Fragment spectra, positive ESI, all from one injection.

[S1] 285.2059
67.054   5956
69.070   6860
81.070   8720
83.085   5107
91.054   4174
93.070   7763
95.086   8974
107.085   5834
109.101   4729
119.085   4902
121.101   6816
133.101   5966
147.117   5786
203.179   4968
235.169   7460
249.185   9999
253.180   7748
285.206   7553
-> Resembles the [M+H-H2O]+ spectrum of FA 18:2;O3 (m/z 311.2217); the precursor differs by -C2H2. That gives C16H29O4+. The scaffold is a hypothesis. Elutes at 243 s.
Assigned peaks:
67.054: C5H7+
69.070: C5H9+
81.070: C6H9+
83.085: C6H11+
91.054: C7H7+
93.070: C7H9+
95.086: C7H11+
107.085: C8H11+
109.101: C8H13+
119.085: C9H11+
133.101: C10H13+
147.117: C11H15+
203.179: C15H23+
235.169: C15H23O2+
249.185: C16H25O2+
285.206: C16H29O4+ precursor

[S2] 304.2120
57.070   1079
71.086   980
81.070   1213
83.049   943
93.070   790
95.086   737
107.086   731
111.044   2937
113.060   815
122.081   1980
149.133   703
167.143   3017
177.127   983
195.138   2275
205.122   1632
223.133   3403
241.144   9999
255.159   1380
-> C15H30NO5+; most likely C15H26O5 as [M+NH4]+. No structure assigned. Elutes at 229 s.
Assigned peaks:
57.070: C4H9+
71.086: C5H11+
81.070: C6H9+
83.049: C5H7O+
93.070: C7H9+
95.086: C7H11+
107.086: C8H11+
111.044: C6H7O2+
113.060: C6H9O2+
149.133: C11H17+
167.143: C11H19O+
177.127: C12H17O+
195.138: C12H19O2+
205.122: C13H17O2+
223.133: C13H19O3+
241.144: C13H21O4+
255.159: C14H23O4+

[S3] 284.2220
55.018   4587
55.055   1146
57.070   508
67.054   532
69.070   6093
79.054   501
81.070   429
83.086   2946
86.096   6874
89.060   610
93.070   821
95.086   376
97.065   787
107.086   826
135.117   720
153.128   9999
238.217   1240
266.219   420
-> C16H30NO3+; most likely C16H29NO3 as [M+H]+. No structure assigned. Likely class: Carboxylic acids and derivatives. Elutes at 285 s.
Assigned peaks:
55.018: C3H3O+
55.055: C4H7+
57.070: C4H9+
67.054: C5H7+
69.070: C5H9+
79.054: C6H7+
81.070: C6H9+
83.086: C6H11+
86.096: C5H12N+
93.070: C7H9+
97.065: C6H9O+
107.086: C8H11+
135.117: C10H15+
153.128: C10H17O+
238.217: C15H28NO+

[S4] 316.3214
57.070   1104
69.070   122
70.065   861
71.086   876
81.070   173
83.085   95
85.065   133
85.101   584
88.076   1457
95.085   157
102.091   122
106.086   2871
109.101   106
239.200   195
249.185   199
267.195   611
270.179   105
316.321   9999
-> Composition C19H42NO2+; not identified further. Elutes at 290 s.
Assigned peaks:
57.070: C4H9+
69.070: C5H9+
71.086: C5H11+
81.070: C6H9+
85.065: C5H9O+
85.101: C6H13+
95.085: C7H11+
316.321: C19H42NO2+ precursor

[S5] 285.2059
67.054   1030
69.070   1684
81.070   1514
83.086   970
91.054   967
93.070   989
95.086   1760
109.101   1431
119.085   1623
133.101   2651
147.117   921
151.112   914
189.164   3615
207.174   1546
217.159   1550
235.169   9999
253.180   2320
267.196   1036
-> C16H29O4+; most likely C16H28O4 as [M+H]+. No structure assigned. Elutes at 279 s.
Assigned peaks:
67.054: C5H7+
69.070: C5H9+
81.070: C6H9+
83.086: C6H11+
91.054: C7H7+
93.070: C7H9+
95.086: C7H11+
109.101: C8H13+
119.085: C9H11+
133.101: C10H13+
147.117: C11H15+
151.112: C10H15O+
189.164: C14H21+
207.174: C14H23O+
217.159: C15H21O+
235.169: C15H23O2+
253.180: C15H25O3+
267.196: C16H27O3+

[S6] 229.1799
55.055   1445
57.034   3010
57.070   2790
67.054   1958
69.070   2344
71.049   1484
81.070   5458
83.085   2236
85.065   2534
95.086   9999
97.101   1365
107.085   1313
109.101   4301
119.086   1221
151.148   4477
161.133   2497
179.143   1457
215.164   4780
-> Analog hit: FA 18:1;O2 | [M+H-H2O]+ | delta -68.0626 | -C5H8. Ion formula C13H25O3+. Treat the relationship as a lead only. Elutes at 254 s.
Assigned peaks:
55.055: C4H7+
57.034: C3H5O+
57.070: C4H9+
67.054: C5H7+
69.070: C5H9+
71.049: C4H7O+
81.070: C6H9+
83.085: C6H11+
85.065: C5H9O+
95.086: C7H11+
97.101: C7H13+
107.085: C8H11+
109.101: C8H13+
119.086: C9H11+
151.148: C11H19+
161.133: C12H17+

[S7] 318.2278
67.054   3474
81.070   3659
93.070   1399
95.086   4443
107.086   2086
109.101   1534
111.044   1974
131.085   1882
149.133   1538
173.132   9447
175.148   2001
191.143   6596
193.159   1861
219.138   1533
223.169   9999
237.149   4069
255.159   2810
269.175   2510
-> C16H32NO5+; most likely C16H28O5 as [M+NH4]+. No structure assigned. Elutes at 238 s.
Assigned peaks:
67.054: C5H7+
81.070: C6H9+
93.070: C7H9+
95.086: C7H11+
107.086: C8H11+
109.101: C8H13+
111.044: C6H7O2+
131.085: C10H11+
149.133: C11H17+
173.132: C13H17+
175.148: C13H19+
191.143: C13H19O+
193.159: C13H21O+
219.138: C14H19O2+
223.169: C14H23O2+
237.149: C14H21O3+
255.159: C14H23O4+
269.175: C15H25O4+

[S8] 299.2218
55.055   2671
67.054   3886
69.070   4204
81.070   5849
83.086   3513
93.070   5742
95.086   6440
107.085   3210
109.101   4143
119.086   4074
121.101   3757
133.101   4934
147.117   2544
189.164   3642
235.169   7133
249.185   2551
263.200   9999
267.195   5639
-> Composition C17H31O4+; not identified further. Elutes at 251 s.
Assigned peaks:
55.055: C4H7+
67.054: C5H7+
69.070: C5H9+
81.070: C6H9+
83.086: C6H11+
93.070: C7H9+
95.086: C7H11+
107.085: C8H11+
109.101: C8H13+
119.086: C9H11+
133.101: C10H13+
147.117: C11H15+
189.164: C14H21+
235.169: C15H23O2+
249.185: C16H25O2+
263.200: C17H27O2+
267.195: C16H27O3+

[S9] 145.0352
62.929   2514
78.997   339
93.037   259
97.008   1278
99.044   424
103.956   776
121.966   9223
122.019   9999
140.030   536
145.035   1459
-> Not annotated. Elutes at 273 s.

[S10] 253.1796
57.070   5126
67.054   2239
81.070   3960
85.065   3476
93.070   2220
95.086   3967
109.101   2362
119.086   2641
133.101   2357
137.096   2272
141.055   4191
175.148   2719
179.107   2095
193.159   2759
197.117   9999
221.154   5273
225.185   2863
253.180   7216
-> Composition C15H25O3+; not identified further. Elutes at 251 s.
Assigned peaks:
57.070: C4H9+
67.054: C5H7+
81.070: C6H9+
85.065: C5H9O+
93.070: C7H9+
95.086: C7H11+
109.101: C8H13+
119.086: C9H11+
133.101: C10H13+
137.096: C9H13O+
141.055: C7H9O3+
175.148: C13H19+
179.107: C11H15O2+
193.159: C13H21O+
197.117: C11H17O3+
221.154: C14H21O2+
225.185: C14H25O2+
253.180: C15H25O3+ precursor

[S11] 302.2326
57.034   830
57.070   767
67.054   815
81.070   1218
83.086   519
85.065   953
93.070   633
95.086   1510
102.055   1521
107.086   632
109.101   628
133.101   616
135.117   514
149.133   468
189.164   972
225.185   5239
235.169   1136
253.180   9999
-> C16H32NO4+; most likely C16H28O4 as [M+NH4]+. No structure assigned. Elutes at 239 s.
Assigned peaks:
57.034: C3H5O+
57.070: C4H9+
67.054: C5H7+
81.070: C6H9+
83.086: C6H11+
85.065: C5H9O+
93.070: C7H9+
95.086: C7H11+
107.086: C8H11+
109.101: C8H13+
133.101: C10H13+
135.117: C10H15+
149.133: C11H17+
189.164: C14H21+
225.185: C14H25O2+
235.169: C15H23O2+
253.180: C15H25O3+

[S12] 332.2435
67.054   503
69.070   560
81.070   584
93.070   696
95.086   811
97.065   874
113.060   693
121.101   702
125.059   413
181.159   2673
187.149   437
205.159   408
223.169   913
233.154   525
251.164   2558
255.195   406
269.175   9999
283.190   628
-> C17H34NO5+; most likely C17H30O5 as [M+NH4]+. No structure assigned. Elutes at 286 s.
Assigned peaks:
67.054: C5H7+
69.070: C5H9+
81.070: C6H9+
93.070: C7H9+
95.086: C7H11+
97.065: C6H9O+
113.060: C6H9O2+
125.059: C7H9O2+
181.159: C12H21O+
187.149: C14H19+
205.159: C14H21O+
223.169: C14H23O2+
233.154: C15H21O2+
251.164: C15H23O3+
255.195: C15H27O3+
269.175: C15H25O4+
283.190: C16H27O4+

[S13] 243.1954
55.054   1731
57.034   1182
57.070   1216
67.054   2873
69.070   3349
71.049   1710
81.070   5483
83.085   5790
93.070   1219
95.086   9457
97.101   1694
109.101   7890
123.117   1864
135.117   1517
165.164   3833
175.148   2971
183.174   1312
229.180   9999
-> C14H27O3+; most likely C14H26O3 as [M+H]+. No structure assigned. Elutes at 291 s.
Possible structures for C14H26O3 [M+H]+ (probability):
methyl 11-oxotridecanoate, CCC(=O)CCCCCCCCCC(=O)OC 14%
other 86%
Assigned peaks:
55.054: C4H7+
57.034: C3H5O+
57.070: C4H9+
67.054: C5H7+
69.070: C5H9+
71.049: C4H7O+
81.070: C6H9+
83.085: C6H11+
93.070: C7H9+
95.086: C7H11+
97.101: C7H13+
109.101: C8H13+
123.117: C9H15+
165.164: C12H21+
175.148: C13H19+
183.174: C12H23O+
229.180: C13H25O3+

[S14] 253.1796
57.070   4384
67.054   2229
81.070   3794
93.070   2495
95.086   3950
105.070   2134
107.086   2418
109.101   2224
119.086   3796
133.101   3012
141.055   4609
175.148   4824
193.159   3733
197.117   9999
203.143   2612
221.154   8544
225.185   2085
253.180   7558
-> Composition C15H25O3+; not identified further. Elutes at 243 s.
Assigned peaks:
57.070: C4H9+
67.054: C5H7+
81.070: C6H9+
93.070: C7H9+
95.086: C7H11+
105.070: C8H9+
107.086: C8H11+
109.101: C8H13+
119.086: C9H11+
133.101: C10H13+
141.055: C7H9O3+
175.148: C13H19+
193.159: C13H21O+
197.117: C11H17O3+
203.143: C14H19O+
221.154: C14H21O2+
225.185: C14H25O2+
253.180: C15H25O3+ precursor

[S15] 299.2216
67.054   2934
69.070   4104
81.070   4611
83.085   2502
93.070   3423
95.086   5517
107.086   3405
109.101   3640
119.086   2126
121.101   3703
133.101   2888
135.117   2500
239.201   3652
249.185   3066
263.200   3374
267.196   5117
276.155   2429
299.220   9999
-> Formula only (level 4): C17H30O4, [M+H]+. Elutes at 272 s.
Assigned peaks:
67.054: C5H7+
69.070: C5H9+
81.070: C6H9+
83.085: C6H11+
93.070: C7H9+
95.086: C7H11+
107.086: C8H11+
109.101: C8H13+
119.086: C9H11+
133.101: C10H13+
135.117: C10H15+
239.201: C15H27O2+
249.185: C16H25O2+
263.200: C17H27O2+
267.196: C16H27O3+
299.220: C17H31O4+ precursor

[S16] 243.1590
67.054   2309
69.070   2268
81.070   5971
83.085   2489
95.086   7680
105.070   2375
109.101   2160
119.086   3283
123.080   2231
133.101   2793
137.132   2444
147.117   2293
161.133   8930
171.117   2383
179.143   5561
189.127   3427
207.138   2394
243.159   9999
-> Composition C13H23O4+; not identified further. Likely class: Fatty Acyls. Elutes at 229 s.
Assigned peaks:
67.054: C5H7+
69.070: C5H9+
81.070: C6H9+
83.085: C6H11+
95.086: C7H11+
105.070: C8H9+
109.101: C8H13+
119.086: C9H11+
123.080: C8H11O+
133.101: C10H13+
137.132: C10H17+
147.117: C11H15+
161.133: C12H17+
171.117: C13H15+
179.143: C12H19O+
189.127: C13H17O+
207.138: C13H19O2+
243.159: C13H23O4+ precursor

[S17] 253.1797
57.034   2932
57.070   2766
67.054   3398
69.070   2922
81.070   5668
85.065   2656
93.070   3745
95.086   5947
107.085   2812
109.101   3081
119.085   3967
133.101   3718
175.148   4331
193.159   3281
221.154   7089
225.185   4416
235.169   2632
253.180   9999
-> Composition C15H25O3+; not identified further. Elutes at 237 s.
Assigned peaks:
57.034: C3H5O+
57.070: C4H9+
67.054: C5H7+
69.070: C5H9+
81.070: C6H9+
85.065: C5H9O+
93.070: C7H9+
95.086: C7H11+
107.085: C8H11+
109.101: C8H13+
119.085: C9H11+
133.101: C10H13+
175.148: C13H19+
193.159: C13H21O+
221.154: C14H21O2+
225.185: C14H25O2+
235.169: C15H23O2+
253.180: C15H25O3+ precursor

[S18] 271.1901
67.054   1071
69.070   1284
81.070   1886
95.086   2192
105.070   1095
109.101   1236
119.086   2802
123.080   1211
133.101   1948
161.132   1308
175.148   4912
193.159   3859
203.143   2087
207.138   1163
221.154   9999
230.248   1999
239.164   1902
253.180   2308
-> Level 3: related to the [M+H]+ ion of a known compound, CC(C(=O)O)=C1CCC2(C)CCC(O)C(C)C2C1=O, with +H4 (+4.0313 Da). Formula C15H26O4, [M+H]+. Treat the relationship as a lead only. Elutes at 242 s.
Assigned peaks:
67.054: C5H7+
69.070: C5H9+
81.070: C6H9+
95.086: C7H11+
105.070: C8H9+
109.101: C8H13+
119.086: C9H11+
123.080: C8H11O+
133.101: C10H13+
161.132: C12H17+
175.148: C13H19+
193.159: C13H21O+
203.143: C14H19O+
207.138: C13H19O2+
221.154: C14H21O2+
253.180: C15H25O3+

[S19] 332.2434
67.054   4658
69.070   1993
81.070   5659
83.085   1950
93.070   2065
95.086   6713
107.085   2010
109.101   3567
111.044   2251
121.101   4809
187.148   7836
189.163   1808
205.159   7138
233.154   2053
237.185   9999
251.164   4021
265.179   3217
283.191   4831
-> C17H34NO5+; most likely C17H30O5 as [M+NH4]+. No structure assigned. Elutes at 267 s.
Assigned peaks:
67.054: C5H7+
69.070: C5H9+
81.070: C6H9+
83.085: C6H11+
93.070: C7H9+
95.086: C7H11+
107.085: C8H11+
109.101: C8H13+
111.044: C6H7O2+
187.148: C14H19+
189.163: C14H21+
205.159: C14H21O+
233.154: C15H21O2+
237.185: C15H25O2+
251.164: C15H23O3+
265.179: C16H25O3+
283.191: C16H27O4+

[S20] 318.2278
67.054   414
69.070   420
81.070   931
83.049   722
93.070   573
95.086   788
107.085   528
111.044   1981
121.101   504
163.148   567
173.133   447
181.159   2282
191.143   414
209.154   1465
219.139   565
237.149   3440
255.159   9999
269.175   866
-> C16H32NO5+; most likely C16H28O5 as [M+NH4]+. No structure assigned. Elutes at 257 s.
Assigned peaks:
67.054: C5H7+
69.070: C5H9+
81.070: C6H9+
83.049: C5H7O+
93.070: C7H9+
95.086: C7H11+
107.085: C8H11+
111.044: C6H7O2+
163.148: C12H19+
173.133: C13H17+
181.159: C12H21O+
191.143: C13H19O+
209.154: C13H21O2+
219.139: C14H19O2+
237.149: C14H21O3+
255.159: C14H23O4+
269.175: C15H25O4+

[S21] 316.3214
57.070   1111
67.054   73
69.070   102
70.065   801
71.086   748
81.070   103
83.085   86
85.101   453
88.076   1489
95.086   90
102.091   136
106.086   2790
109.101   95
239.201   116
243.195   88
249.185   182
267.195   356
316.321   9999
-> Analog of 2,2'-(Tetradecylimino)diethanol (CCCCCCCCCCCCCCN(CCO)CCO); mass difference +14.0157, +CH2. Ion C19H42NO2+, neutral C19H41NO2. Most simply one more CH2 (methylated form or homolog), position undetermined. The link is tentative. Elutes at 296 s.
Assigned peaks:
57.070: C4H9+
69.070: C5H9+
70.065: C4H8N+
71.086: C5H11+
83.085: C6H11+
85.101: C6H13+
88.076: C4H10NO+
102.091: C5H12NO+
106.086: C4H12NO2+
316.321: C19H42NO2+ precursor

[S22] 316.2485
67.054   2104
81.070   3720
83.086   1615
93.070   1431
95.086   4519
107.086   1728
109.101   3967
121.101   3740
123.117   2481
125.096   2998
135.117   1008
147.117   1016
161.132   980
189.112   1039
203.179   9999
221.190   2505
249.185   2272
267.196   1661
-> Composition C17H34NO4+; not identified further. Elutes at 240 s.
Assigned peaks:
67.054: C5H7+
81.070: C6H9+
83.086: C6H11+
93.070: C7H9+
95.086: C7H11+
107.086: C8H11+
109.101: C8H13+
123.117: C9H15+
125.096: C8H13O+
135.117: C10H15+
147.117: C11H15+
161.132: C12H17+
189.112: C9H17O4+
203.179: C15H23+
221.190: C15H25O+
249.185: C16H25O2+
267.196: C16H27O3+

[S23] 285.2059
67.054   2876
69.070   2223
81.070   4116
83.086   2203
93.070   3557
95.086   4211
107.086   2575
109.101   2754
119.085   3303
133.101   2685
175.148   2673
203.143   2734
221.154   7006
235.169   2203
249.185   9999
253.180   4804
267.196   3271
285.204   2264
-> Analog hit: FA 18:2;O3 | [M+H-H2O]+ | delta -26.0157 | -C2H2. That gives C16H29O4+. The link is tentative. Elutes at 230 s.
Assigned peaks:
67.054: C5H7+
69.070: C5H9+
81.070: C6H9+
83.086: C6H11+
93.070: C7H9+
95.086: C7H11+
107.086: C8H11+
109.101: C8H13+
119.085: C9H11+
133.101: C10H13+
235.169: C15H23O2+
249.185: C16H25O2+
267.196: C16H27O3+
285.204: C16H29O4+ precursor

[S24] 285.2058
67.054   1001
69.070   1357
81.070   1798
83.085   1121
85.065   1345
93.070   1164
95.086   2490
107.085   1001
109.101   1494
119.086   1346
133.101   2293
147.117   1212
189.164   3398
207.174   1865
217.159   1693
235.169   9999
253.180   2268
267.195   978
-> C16H29O4+; most likely C16H28O4 as [M+H]+. No structure assigned. Elutes at 267 s.
Assigned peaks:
67.054: C5H7+
69.070: C5H9+
81.070: C6H9+
83.085: C6H11+
85.065: C5H9O+
93.070: C7H9+
95.086: C7H11+
107.085: C8H11+
109.101: C8H13+
119.086: C9H11+
133.101: C10H13+
147.117: C11H15+
189.164: C14H21+
207.174: C14H23O+
217.159: C15H21O+
235.169: C15H23O2+
253.180: C15H25O3+
267.195: C16H27O3+

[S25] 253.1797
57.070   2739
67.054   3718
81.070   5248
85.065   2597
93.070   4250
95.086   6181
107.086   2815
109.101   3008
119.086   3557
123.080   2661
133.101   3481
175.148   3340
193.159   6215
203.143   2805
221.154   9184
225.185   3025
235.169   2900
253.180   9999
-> Composition C15H25O3+; not identified further. Elutes at 231 s.
Assigned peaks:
57.070: C4H9+
67.054: C5H7+
81.070: C6H9+
85.065: C5H9O+
93.070: C7H9+
95.086: C7H11+
107.086: C8H11+
109.101: C8H13+
119.086: C9H11+
123.080: C8H11O+
133.101: C10H13+
175.148: C13H19+
193.159: C13H21O+
203.143: C14H19O+
221.154: C14H21O2+
225.185: C14H25O2+
235.169: C15H23O2+
253.180: C15H25O3+ precursor

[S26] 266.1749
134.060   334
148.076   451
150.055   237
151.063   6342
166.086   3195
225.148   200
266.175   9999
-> C15H24NO3+; most likely C15H23NO3 as [M+H]+. No structure assigned. Likely class: Benzene and substituted derivatives. Elutes at 275 s.
Possible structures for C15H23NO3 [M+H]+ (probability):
2-butoxyethyl 4-(dimethylamino)benzoate, CCCCOCCOC(=O)c1ccc(N(C)C)cc1 46%
6-hydroxyhexyl 4-(dimethylamino)benzoate, CN(C)c1ccc(C(=O)OCCCCCCO)cc1 23%
other 31%
Assigned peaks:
134.060: C8H8NO+
148.076: C9H10NO+
151.063: C8H9NO2+•
166.086: C9H12NO2+
266.175: C15H24NO3+ precursor

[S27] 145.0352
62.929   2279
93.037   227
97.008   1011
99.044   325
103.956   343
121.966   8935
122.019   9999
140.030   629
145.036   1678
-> Not annotated. Elutes at 237 s.

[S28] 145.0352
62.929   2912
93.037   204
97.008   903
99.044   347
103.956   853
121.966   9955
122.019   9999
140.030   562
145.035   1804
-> No confident match or formula. Elutes at 255 s.

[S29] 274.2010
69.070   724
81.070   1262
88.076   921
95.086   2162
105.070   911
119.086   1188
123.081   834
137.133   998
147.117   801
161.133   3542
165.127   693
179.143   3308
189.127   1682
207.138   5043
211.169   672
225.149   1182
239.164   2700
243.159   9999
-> Composition C14H28NO4+; not identified further. Elutes at 231 s.
Assigned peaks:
69.070: C5H9+
81.070: C6H9+
95.086: C7H11+
105.070: C8H9+
119.086: C9H11+
123.081: C8H11O+
137.133: C10H17+
147.117: C11H15+
161.133: C12H17+
165.127: C11H17O+
179.143: C12H19O+
189.127: C13H17O+
207.138: C13H19O2+
211.169: C13H23O2+
225.149: C13H21O3+
239.164: C14H23O3+
243.159: C13H23O4+

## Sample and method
Species: Labrenzia alba
MS platform: Q Exactive Plus
Preparation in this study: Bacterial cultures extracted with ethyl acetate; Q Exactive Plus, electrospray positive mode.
Extract: ethyl acetate
Material: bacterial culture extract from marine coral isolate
Method: Q Exactive Plus, positive ESI
Project: 18 Bacterial Strains 03092020
Accession: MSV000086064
